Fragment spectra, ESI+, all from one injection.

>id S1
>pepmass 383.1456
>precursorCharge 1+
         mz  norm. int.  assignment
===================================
   383.1409        28.7
   277.1039        40.3 C10H17N2O7+
   259.0932        78.4 C10H15N2O6+
   241.0823        29.3 C10H13N2O5+
   205.0714        21.4  C8H13O6+
   187.0604        21.4  C8H11O5+
   148.0609        25.4 C5H10NO4+
   130.0504        38.9  C5H8NO3+
   107.0498        92.5    C7H7O+
    84.0451       100.0   C4H6NO+
Likely formula C17H22N2O8 ([M+H]+, ion C17H23N2O8+). Class: Carboxylic acids and derivatives. Estimated probability 0.94. It comes off at 142 s.

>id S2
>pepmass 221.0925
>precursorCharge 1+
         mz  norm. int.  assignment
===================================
   221.0931        56.2 C11H13N2O3+ precursor
   204.1143        41.9
   203.0824        34.8 C11H11N2O2+ loss of H2O
   194.0816        27.4 C10H12NO3+ loss of HCN
   175.0872       100.0 C10H11N2O+ loss of CH2O2
   158.0604        53.4 C10H8NO+ loss of CH5NO2
   157.0764        16.0 C10H9N2+ loss of CH2O2 + H2O
   132.0449        20.1 C8H6NO+ loss of C3H7NO2
   130.0656        28.0 C9H8N+ loss of C2H5NO3
   119.0498        16.0    C8H7O+
Likely formula C11H12N2O3 ([M+H]+, ion C11H13N2O3+). Estimated probability 0.92. It comes off at 144 s.
Possible structures for C11H12N2O3 [M+H]+ (probability): Oxindolylalanine, NC(CC1C(=O)Nc2ccccc21)C(=O)O: 19% | 5-hydroxy-l-tryptophan, NC(Cc1c[nH]c2ccc(O)cc12)C(=O)O: 10% | 2-(cyanomethylamino)-3-(4-hydroxyphenyl)propanoic acid, N#CCNC(Cc1ccc(O)cc1)C(=O)O: 3% | none of these: 68%

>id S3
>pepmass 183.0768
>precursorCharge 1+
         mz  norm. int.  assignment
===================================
   166.0503        78.2 C8H8NO3+ loss of NH3
   137.0713        27.3 C7H9N2O+ loss of CH2O2
   124.0399       100.0 C6H6NO2+ loss of C2H5NO
    97.0767        66.1 C5H9N2+ loss of C3H2O3
    96.0451        15.4 C5H6NO+ loss of C3H5NO2
    95.0612        19.6 C5H7N2+ loss of C3H4O3
    94.0658        77.0 C6H8N+ loss of C2H3NO3
    87.0448        25.3 C4H7O2+ loss of C4H4N2O
    80.0503        52.5    C5H6N+
    68.0503        28.0    C4H6N+
Likely formula C8H10N2O3 ([M+H]+, ion C8H11N2O3+). Estimated probability 0.82. It comes off at 131 s.

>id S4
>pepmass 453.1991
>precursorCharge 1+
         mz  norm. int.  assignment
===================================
   274.1082         5.0 C15H16NO4+
   228.1066         9.9
   227.1032       100.0 C10H15N2O4+
   209.0927         7.7 C10H13N2O3+
   181.0978         7.7 C9H13N2O2+
   116.0712        64.4 C5H10NO2+
    84.0451        32.7   C4H6NO+
    70.0660        22.3    C4H8N+
Ion formula C20H29N4O8+; adduct and structure open. Estimated probability 0.93. It comes off at 148 s.

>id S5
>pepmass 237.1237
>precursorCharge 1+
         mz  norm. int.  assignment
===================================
   237.1239       100.0 C12H17N2O3+ precursor
   220.0953        12.1
   219.1134        18.0 C12H15N2O2+ loss of H2O
   201.1027         9.1 C12H13N2O+ loss of 2 H2O
   192.0662        16.0 C10H10NO3+ loss of C2H7N
   191.0642        17.5
   173.1079         7.8 C11H13N2+ loss of CH2O2 + H2O
   159.0921        18.1 C10H11N2+ loss of C2H6O3
   145.0766         7.5 C9H9N2+ loss of C3H8O3
    82.0659        10.0    C5H8N+
Ion formula C12H17N2O3+; adduct and structure open. Estimated probability 0.99. It comes off at 124 s.

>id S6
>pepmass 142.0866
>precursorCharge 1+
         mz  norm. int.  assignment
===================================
   142.0868        22.9 C7H12NO2+ precursor
   125.0602         4.5 C7H9O2+ loss of NH3
   125.0239         9.2
   124.0763        10.6 C7H10NO+ loss of H2O
   101.0796         9.8
   100.0764       100.0 C5H10NO+ loss of C2H2O
    96.0816         4.8 C6H10N+ loss of CH2O2
    69.0344         5.2 C4H5O+ loss of C3H7NO
Ion formula C7H12NO2+; adduct and structure open. Estimated probability 1.00. It comes off at 145 s.

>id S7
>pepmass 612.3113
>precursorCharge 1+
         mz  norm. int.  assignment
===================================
   612.3116        94.2 C25H42N9O9+ precursor
   266.1266         8.1 C11H16N5O3+
   248.1152        16.7 C11H14N5O2+
   195.0883        48.0
   167.0934        14.5 C7H11N4O+
   150.0668         7.6  C7H8N3O+
   147.0769         8.7 C5H11N2O3+
   122.0716         9.8   C6H8N3+
   110.0719       100.0   C5H8N3+
    86.0970        13.3   C5H12N+
Likely formula C25H41N9O9 ([M+H]+, ion C25H42N9O9+). Estimated probability 0.99. It comes off at 135 s.

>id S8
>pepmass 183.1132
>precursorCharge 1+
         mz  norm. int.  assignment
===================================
   183.1133        99.3 C9H15N2O2+ precursor
   166.0503        70.2
   137.0712        26.7 C7H9N2O+ loss of C2H6O
   124.0398        93.7 C6H6NO2+ loss of C3H9N
    97.0767       100.0 C5H9N2+ loss of C4H6O2
    95.0611        17.4 C5H7N2+ loss of C4H8O2
    94.0658        77.1 C6H8N+ loss of C3H7NO2
    87.0448        33.5 C4H7O2+ loss of C5H8N2
    80.0502        47.2    C5H6N+
    68.0503        23.5    C4H6N+
Ion formula C9H15N2O2+; adduct and structure open. Estimated probability 0.97. It comes off at 129 s.

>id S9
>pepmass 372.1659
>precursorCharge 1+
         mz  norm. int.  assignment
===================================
   372.1662        69.8 C17H26NO8+ precursor
   354.1557        18.0 C17H24NO7+ loss of H2O
   266.1241        26.0 C10H20NO7+
   248.1136        75.9 C10H18NO6+
   230.1029        21.7 C10H16NO5+
   210.1129        14.1 C11H16NO3+
   182.0818        11.3 C9H12NO3+
   164.1073        16.2 C10H14NO+
   107.0497       100.0    C7H7O+
    98.0608        21.5   C5H8NO+
Ion formula C17H26NO8+; adduct and structure open. Estimated probability 0.99. It comes off at 133 s.

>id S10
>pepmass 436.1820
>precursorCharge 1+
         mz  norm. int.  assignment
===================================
   383.1342        10.9
   275.1101        10.8
   221.0807        23.5
   203.0712         8.5 C12H11O3+
   149.0598         8.5   C9H9O2+
   149.0236        13.9   C8H5O3+
   120.0813        11.5
   108.0528        10.0
   107.0497       100.0    C7H7O+
    85.0292        20.9   C4H5O2+
Likely formula C18H26O11 ([M+NH4]+, ion C18H30NO11+). Estimated probability 0.98. It comes off at 135 s.

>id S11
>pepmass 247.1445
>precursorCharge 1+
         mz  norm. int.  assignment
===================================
   247.1448       100.0 C14H19N2O2+ precursor
   178.0868         1.2 C10H12NO2+ loss of C4H7N
    96.0815         2.8   C6H10N+
    86.0972         1.3   C5H12N+
    85.0847         0.9
    84.0815        20.3   C5H10N+
    82.0659         5.5    C5H8N+
Ion formula C14H19N2O2+; adduct and structure open. Estimated probability 0.99. It comes off at 129 s.

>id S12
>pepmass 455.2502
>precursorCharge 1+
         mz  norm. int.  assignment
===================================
   455.2521        49.0 C21H35N4O7+ precursor
   342.1670        18.2 C15H24N3O6+
   245.1141        55.9 C10H17N2O5+
   211.1446        21.0 C11H19N2O2+
   183.1498        18.6 C10H19N2O+
   132.0660        19.2 C5H10NO3+
    98.0608        12.4   C5H8NO+
    86.0972        32.1   C5H12N+
    86.0608        31.0   C4H8NO+
    70.0660       100.0    C4H8N+
Likely formula C21H34N4O7 ([M+H]+, ion C21H35N4O7+). Estimated probability 1.00. It comes off at 140 s.

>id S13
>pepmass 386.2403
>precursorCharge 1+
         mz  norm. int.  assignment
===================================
   386.2405        48.3 C17H32N5O5+ precursor
   369.1662        15.0
   358.2443        17.9
   242.1503        19.2 C11H20N3O3+
   171.1133        78.1 C8H15N2O2+
   160.0971        20.0 C7H14NO3+
   154.0867       100.0 C8H12NO2+
   100.0764        70.6  C5H10NO+
    84.0816        35.9   C5H10N+
    70.0661        28.4    C4H8N+
Best ion formula, uncertain: C17H32N5O5+. Estimated probability 0.65. It comes off at 145 s.

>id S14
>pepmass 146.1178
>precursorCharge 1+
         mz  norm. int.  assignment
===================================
   128.1075        89.1 C7H14NO+ loss of H2O
   128.0711        15.8
   111.0444        11.3
   104.1075        11.3 C5H14NO+ loss of C2H2O
    87.1005        14.3
    86.0972       100.0 C5H12N+ loss of C2H4O2
    81.0343        12.2
    72.0452        53.6 C3H6NO+ loss of C4H10O
    69.0707        55.8 C5H9+ loss of C2H7NO2
    60.0453        22.5 C2H6NO+ loss of C5H10O
Ion formula C7H16NO2+; adduct and structure open. Estimated probability 1.00. It comes off at 144 s.

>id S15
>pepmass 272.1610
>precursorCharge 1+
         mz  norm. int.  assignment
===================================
   255.1354        47.5 C12H19N2O4+ loss of NH3
   254.1011        32.9
   227.1027        92.8
   219.1140        57.8 C12H15N2O2+ loss of 2 H2O + NH3
   135.0921        38.0  C8H11N2+
   116.0712       100.0 C5H10NO2+
    98.0608        45.1   C5H8NO+
    84.0815        57.4   C5H10N+
    84.0451        44.2   C4H6NO+
    70.0660        86.2    C4H8N+
Ion formula C12H22N3O4+; adduct and structure open. Estimated probability 0.97. It comes off at 148 s.

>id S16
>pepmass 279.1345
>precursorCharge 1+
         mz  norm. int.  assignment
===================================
   279.1348        39.1 C14H19N2O4+ precursor
   261.0875         4.6
   150.0271         8.1
   149.0238       100.0   C8H5O3+
    70.0660        87.7    C4H8N+
    57.0708        12.8     C4H9+
Likely formula C14H18N2O4 ([M+H]+, ion C14H19N2O4+). Class: Carboxylic acids and derivatives. Estimated probability 0.95. It comes off at 146 s.
Possible structures for C14H18N2O4 [M+H]+ (probability): prolyltyrosine, O=C(O)C(Cc1ccc(O)cc1)NC(=O)C1CCCN1: 49% | O=CN(C1CCCN1)C(Cc1ccc(O)cc1)C(=O)O: 3% | none of these: 48%

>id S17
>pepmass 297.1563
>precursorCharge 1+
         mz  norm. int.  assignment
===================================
   297.1561        98.6 C13H21N4O4+ precursor
   279.1459        41.0 C13H19N4O3+ loss of H2O
   191.1032        25.2 C7H15N2O4+
   162.0917        17.8 C10H12NO+
   134.0969        34.2   C9H12N+
   126.1031        13.8  C6H12N3+
   107.0498        30.4    C7H7O+
    94.0658        10.8    C6H8N+
    74.0609        23.6   C3H8NO+
    70.0660       100.0    C4H8N+
Best ion formula, uncertain: C13H21N4O4+. Estimated probability 0.56. It comes off at 148 s.
Possible structures for C13H20N4O4 [M+H]+ (probability): CNC(=N)NCCCC(C(=O)O)n1c(C=O)ccc1CO (in silico): 13% | none of these: 87%

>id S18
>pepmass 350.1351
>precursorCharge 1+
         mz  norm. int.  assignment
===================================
   244.0936         6.2 C9H14N3O5+
   218.0930         9.1 C11H12N3O2+
   113.0546         4.9
   112.0511       100.0  C4H6N3O+
   107.0497        10.7    C7H7O+
Likely formula C16H19N3O6 ([M+H]+, ion C16H20N3O6+). Class: Pyrimidine nucleosides. Estimated probability 0.97. It comes off at 129 s.
Possible structures for C16H19N3O6 [M+H]+ (probability): O=c1nc(NCc2ccccc2O)ccn1C1OC(CO)C(O)C1O (in silico): 18% | none of these: 82%

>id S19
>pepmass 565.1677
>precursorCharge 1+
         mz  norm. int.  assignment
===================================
   430.1141        11.0 C15H21N5O8P+
   332.0763        23.4
   136.0622       100.0   C5H6N5+
    81.0342        22.5    C5H5O+
Likely formula C20H25N10O8P ([M+H]+, ion C20H26N10O8P+). Class: Purine nucleotides. Estimated probability 0.97. It comes off at 127 s.
Possible structures for C20H25N10O8P [M+H]+ (probability): dApdA, Nc1ncnc2c1ncn2C1CC(O)C(COP(=O)(O)OC2CC(n3cnc4c(N)ncnc43)OC2CO)O1: 26% | Nc1ncnc2c1ncn2C1CC(O)C(COP(=O)(O)OCC2OC(n3cnc4c(N)ncnc43)CC2O)O1: 19% | none of these: 55%

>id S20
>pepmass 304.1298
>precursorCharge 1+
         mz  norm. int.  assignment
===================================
   304.1304        32.6 C15H18N3O4+ precursor
   198.0879        48.2 C8H12N3O3+
   180.0773         6.5 C8H10N3O2+
   173.0715        12.0 C10H9N2O+
   158.0605        29.6  C10H8NO+
   156.0771        16.0 C6H10N3O2+
   152.0823        19.9 C7H10N3O+
   110.0719        47.2   C5H8N3+
   108.0532         8.3
   107.0498       100.0    C7H7O+
Likely formula C15H17N3O4 ([M+H]+, ion C15H18N3O4+). Estimated probability 0.93. It comes off at 126 s.

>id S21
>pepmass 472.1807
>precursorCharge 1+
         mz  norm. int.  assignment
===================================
   472.1841        48.6 C21H30NO11+ precursor
   310.1291       100.0 C15H20NO6+
   292.1180        30.2
   264.1230        24.1
   244.0972        19.0 C14H14NO3+
   166.0866        20.5 C9H12NO2+
   132.0812        29.1   C9H10N+
   120.0813        41.4   C8H10N+
    97.0292        19.7   C5H5O2+
    85.0291        31.5   C4H5O2+
Ion formula C21H30NO11+; adduct and structure open. Estimated probability 0.99. It comes off at 126 s.

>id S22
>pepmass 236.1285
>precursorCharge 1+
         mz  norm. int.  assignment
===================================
   236.1288         4.9 C13H18NO3+ precursor
   131.0903         8.9
   130.0867        95.4 C6H12NO2+
   108.0531         9.5
   107.0497       100.0    C7H7O+
    84.0815        26.0   C5H10N+
Likely formula C13H17NO3 ([M+H]+, ion C13H18NO3+). Estimated probability 0.98. It comes off at 144 s.

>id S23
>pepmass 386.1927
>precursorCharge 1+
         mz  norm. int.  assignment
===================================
   369.1665        33.3 C17H25N2O7+ loss of NH3
   303.1342        33.3
   171.1134        53.6 C8H15N2O2+
   160.0974        37.9 C7H14NO3+
   154.0867        63.6 C8H12NO2+
   134.0968        22.6   C9H12N+
   116.0712        22.0 C5H10NO2+
   100.0764       100.0  C5H10NO+
    84.0815        28.9   C5H10N+
    70.0660        24.3    C4H8N+
Best ion formula, uncertain: C17H28N3O7+. Estimated probability 0.79. It comes off at 146 s.

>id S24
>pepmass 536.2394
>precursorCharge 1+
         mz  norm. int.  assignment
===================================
   536.2413       100.0 C21H38N5O9S+ precursor
   352.1180        22.2 C12H22N3O7S+
   277.0856        15.5
   213.0872        34.0 C9H13N2O4+
   185.1285        19.1 C9H17N2O2+
   166.0537        79.9 C5H12NO3S+
   157.1339        18.6 C8H17N2O+
   102.0556        20.7  C4H8NO2+
    86.0971        64.7   C5H12N+
    74.0244        25.0  C2H4NO2+
Likely formula C21H37N5O9S ([M+H]+, ion C21H38N5O9S+). Estimated probability 0.95. It comes off at 134 s.

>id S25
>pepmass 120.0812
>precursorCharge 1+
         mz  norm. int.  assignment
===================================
   120.0813       100.0 C8H10N+ precursor
   104.0581         4.1
   103.0549        28.6 C8H7+ loss of NH3
    94.0741         1.3
    93.0706        10.6 C7H9+ loss of HCN
    91.0550         4.3 C7H7+ loss of CH3N
Ion formula C8H10N+; adduct and structure open. Estimated probability 1.00. It comes off at 136 s.

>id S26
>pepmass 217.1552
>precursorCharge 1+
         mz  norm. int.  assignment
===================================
   217.1552       100.0 C10H21N2O3+ precursor
   200.1285        10.4 C10H18NO3+ loss of NH3
   200.0715        15.5
   172.0758        10.3
   171.1497        49.2 C9H19N2O+ loss of CH2O2
   140.0710        10.7 C7H10NO2+ loss of C3H11NO
   116.0711        12.4 C5H10NO2+
    86.0608         8.4   C4H8NO+
    81.0343        25.6    C5H5O+
    70.0660        34.5    C4H8N+
Likely formula C10H20N2O3 ([M+H]+, ion C10H21N2O3+). Estimated probability 0.83. It comes off at 144 s.
Possible structures for C10H20N2O3 [M+H]+ (probability): Ornithine-C5:0, CCCCC(=O)NC(CCCN)C(=O)O: 50% | 2-amino-5-(pentanoylamino)pentanoic acid, CCCCC(=O)NCCCC(N)C(=O)O (in silico): 7% | none of these: 43%

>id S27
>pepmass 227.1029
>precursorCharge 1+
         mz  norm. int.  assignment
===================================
   227.1034        33.2 C10H15N2O4+ precursor
   209.0935        10.9 C10H13N2O3+ loss of H2O
   181.0977        10.6 C9H13N2O2+ loss of CH2O2
   177.0550         7.9
   167.0706        24.7 C9H11O3+ loss of CH4N2O
   142.0503         8.8
   116.0711       100.0 C5H10NO2+
    87.0448         8.3
    84.0451        75.4   C4H6NO+
    70.0659        47.8    C4H8N+
Formula C10H14N2O4, ion [M+H]+. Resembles PyroGlu-Pro (O=C1CCC(C(=O)N2CCCC2C(=O)O)N1) but not peak for peak; possibly an isomer. It comes off at 142 s.

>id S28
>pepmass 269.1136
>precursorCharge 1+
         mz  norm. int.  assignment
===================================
   269.1143        68.8 C12H17N2O5+ precursor
   252.1250         7.3
   252.0863         8.2
   251.1032        11.0 C12H15N2O4+ loss of H2O
   153.0747        11.1
   152.0710       100.0 C8H10NO2+
   140.0711         9.0 C7H10NO2+
   134.0604        35.7   C8H8NO+
   108.0450         7.9   C6H6NO+
   107.0498        10.0    C7H7O+
Ion formula C12H17N2O5+; adduct and structure open. Estimated probability 0.99. It comes off at 137 s.

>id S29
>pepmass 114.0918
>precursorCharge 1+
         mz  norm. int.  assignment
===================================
   114.0919       100.0 C6H12NO+ precursor
    97.0657         2.6 C6H9O+ loss of NH3
    97.0290         2.5
    96.0815         5.8 C6H10N+ loss of H2O
    86.0608         3.5 C4H8NO+ loss of C2H4
    79.0550         6.2 C6H7+ loss of H2O + NH3
    70.0659         3.5 C4H8N+ loss of C2H4O
    69.0707         4.7 C5H9+ loss of CH3NO
    69.0343         3.9 C4H5O+ loss of C2H7N
    68.0503         4.8 C4H6N+ loss of C2H6O
Ion formula C6H12NO+; adduct and structure open. Estimated probability 1.00. It comes off at 136 s.

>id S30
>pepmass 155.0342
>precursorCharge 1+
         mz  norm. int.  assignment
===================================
   155.0343       100.0 C7H7O4+ precursor
   138.0918        11.7
   138.0555         2.8
   110.0719         5.0
   110.0606         3.3
   110.0323         5.9
   109.0290        56.4 C6H5O2+ loss of CH2O2
    96.0451         2.4
    95.0863         4.5
    53.0395         2.6     C4H5+
Likely formula C7H6O4 ([M+H]+, ion C7H7O4+). Estimated probability 0.96. It comes off at 148 s.

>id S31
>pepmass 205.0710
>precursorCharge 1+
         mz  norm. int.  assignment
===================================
   178.0504        28.7
   149.0239        52.8
   127.0396        50.1 C6H7O3+ loss of C2H6O3
   116.0533        32.3
   109.0290        55.3 C6H5O2+ loss of C2H8O4
    99.0447        35.9   C5H7O2+
    97.0292        88.0   C5H5O2+
    85.0292        97.7   C4H5O2+
    81.0343       100.0    C5H5O+
    69.0344        67.3    C4H5O+
Ion formula C8H13O6+; adduct and structure open. Estimated probability 0.99. It comes off at 138 s.

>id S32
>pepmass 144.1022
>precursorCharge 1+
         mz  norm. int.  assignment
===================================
   144.1023         4.7 C7H14NO2+ precursor
   126.0919         4.6 C7H12NO+ loss of H2O
   102.0920        10.1 C5H12NO+ loss of C2H2O
    86.0688         9.1
    85.0655       100.0 C5H9O+ loss of C2H5NO
    85.0291         4.3 C4H5O2+ loss of C3H9N
    84.0815        53.8 C5H10N+ loss of C2H4O2
Ion formula C7H14NO2+; adduct and structure open. Estimated probability 1.00. It comes off at 133 s.

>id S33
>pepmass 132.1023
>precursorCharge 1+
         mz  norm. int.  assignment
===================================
   132.1020        15.8 C6H14NO2+ precursor
   114.0555        13.0
   105.0705        27.3
    87.1004        12.5
    86.0972       100.0 C5H12N+ loss of CH2O2
    86.0608        13.2 C4H8NO+ loss of C2H6O
    74.0245        21.5 C2H4NO2+ loss of C4H10
    73.0293        16.3 C3H5O2+ loss of C3H9N
    72.0452        12.8 C3H6NO+ loss of C3H8O
    60.0453        12.5 C2H6NO+ loss of C4H8O
Likely formula C6H13NO2 ([M+H]+, ion C6H14NO2+). Estimated probability 0.97. It comes off at 142 s.

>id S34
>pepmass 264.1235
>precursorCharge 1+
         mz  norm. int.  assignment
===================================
   264.1235       100.0 C14H18NO4+ precursor
   144.0812        11.2  C10H10N+
   134.0968         6.4   C9H12N+
   132.0813        31.1   C9H10N+
   130.0656         6.7    C9H8N+
   121.0653        43.1    C8H9O+
   120.0813        25.3   C8H10N+
   105.0705        14.9     C8H9+
    91.0549        11.8     C7H7+
    85.0291         7.8   C4H5O2+
Ion formula C14H18NO4+; adduct and structure open. Estimated probability 0.99. It comes off at 127 s.

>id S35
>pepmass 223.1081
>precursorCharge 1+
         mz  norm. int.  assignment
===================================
   223.1086        34.1 C11H15N2O3+ precursor
   206.1013        18.1
   205.0977        84.8 C11H13N2O2+ loss of H2O
   178.0867       100.0 C10H12NO2+ loss of CH3NO
   165.0549        16.7 C9H9O3+ loss of C2H6N2
   164.0710        16.2 C9H10NO2+ loss of C2H5NO
   132.0812        76.5 C9H10N+ loss of C2H5NO3
   121.0653        26.7    C8H9O+
   107.0498        18.3    C7H7O+
    93.0706        20.0     C7H9+
Likely formula C11H14N2O3 ([M+H]+, ion C11H15N2O3+). Estimated probability 0.78. It comes off at 134 s.

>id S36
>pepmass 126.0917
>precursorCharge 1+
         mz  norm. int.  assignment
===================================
   108.0450        14.6
    85.0848         9.0
    84.0815       100.0 C5H10N+ loss of C2H2O
Ion formula C7H12NO+; adduct and structure open. Estimated probability 1.00. It comes off at 136 s.

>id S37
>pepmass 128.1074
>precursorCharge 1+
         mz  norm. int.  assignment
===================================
   128.1075        82.3 C7H14NO+ precursor
    87.1004        10.5
    86.0972       100.0 C5H12N+ loss of C2H2O
    82.0658         9.1 C5H8N+ loss of C2H6O
    72.0452        40.2 C3H6NO+ loss of C4H8
    70.0741         9.5
    69.0707        94.7 C5H9+ loss of C2H5NO
    60.0453        27.9 C2H6NO+ loss of C5H8
Ion formula C7H14NO+; adduct and structure open. Estimated probability 1.00. It comes off at 141 s.

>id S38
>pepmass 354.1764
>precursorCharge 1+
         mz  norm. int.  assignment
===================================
   175.0971        50.1  C8H15O4+
   157.0864        53.5  C8H13O3+
   139.0758       100.0  C8H11O2+
   107.0497        15.1    C7H7O+
   103.0760        15.8  C5H11O2+
    97.0655        12.0    C6H9O+
    93.0706        14.4     C7H9+
    79.0550        20.3     C6H7+
    70.0660        15.1
    61.0293        12.5   C2H5O2+
Likely formula C14H24O9 ([M+NH4]+, ion C14H28NO9+). Estimated probability 0.94. It comes off at 127 s.
Possible structures for C14H24O9 [M+NH4]+ (probability): O=C(O)CC1(O)CCC(OC2OC(CO)C(O)C(O)C2O)CC1 (in silico): 9% | O=C(O)CC1(OC2OC(CO)C(O)C(O)C2O)CCC(O)CC1: 9% | none of these: 82%

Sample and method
Species: Cyrtopodium glutiniferum
Mass spectrometer: Q Exactive Plus
Preparation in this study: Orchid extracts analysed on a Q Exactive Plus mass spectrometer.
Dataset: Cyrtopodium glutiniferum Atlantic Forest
